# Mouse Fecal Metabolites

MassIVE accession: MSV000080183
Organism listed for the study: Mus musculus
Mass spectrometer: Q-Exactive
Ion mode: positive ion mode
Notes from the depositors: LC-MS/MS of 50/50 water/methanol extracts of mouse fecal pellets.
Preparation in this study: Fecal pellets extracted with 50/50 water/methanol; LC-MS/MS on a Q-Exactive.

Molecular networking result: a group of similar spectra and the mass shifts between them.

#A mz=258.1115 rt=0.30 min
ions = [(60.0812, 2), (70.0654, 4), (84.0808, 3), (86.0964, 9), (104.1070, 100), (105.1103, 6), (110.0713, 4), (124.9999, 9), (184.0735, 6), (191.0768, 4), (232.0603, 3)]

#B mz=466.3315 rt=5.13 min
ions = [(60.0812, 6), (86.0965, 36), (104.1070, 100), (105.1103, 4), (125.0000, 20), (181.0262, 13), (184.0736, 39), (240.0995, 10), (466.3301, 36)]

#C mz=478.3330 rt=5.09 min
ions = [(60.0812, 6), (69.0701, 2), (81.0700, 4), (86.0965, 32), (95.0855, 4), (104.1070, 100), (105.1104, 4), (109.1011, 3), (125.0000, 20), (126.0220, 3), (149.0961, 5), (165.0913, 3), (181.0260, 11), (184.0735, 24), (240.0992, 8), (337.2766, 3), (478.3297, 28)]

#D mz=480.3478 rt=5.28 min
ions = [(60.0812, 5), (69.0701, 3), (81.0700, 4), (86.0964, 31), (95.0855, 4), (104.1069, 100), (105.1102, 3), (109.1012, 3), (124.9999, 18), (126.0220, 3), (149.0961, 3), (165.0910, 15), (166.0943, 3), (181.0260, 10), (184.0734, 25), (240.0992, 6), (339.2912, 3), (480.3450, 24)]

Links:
D vs C: delta m/z 2.0148, +H2
D vs B: delta m/z 14.0162, +CH2
B vs A: delta m/z 208.2201, +C15H28

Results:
D: C24H50NO6P, seen as [M+H]+: LPC O-16:1.
C: analog of D with -H2: C24H48NO6P as [M+H]+ (level 3). Likely change: two fewer hydrogens (one more ring or double bond).
B: [M+H]+ of LPC O-15:1, C23H48NO6P.
A: Glycero-3-phosphocholine, C8H21NO6P, [M]+, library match (level 2). SMILES C[N+](C)(C)CCOP(=O)(O)OCC(O)CO
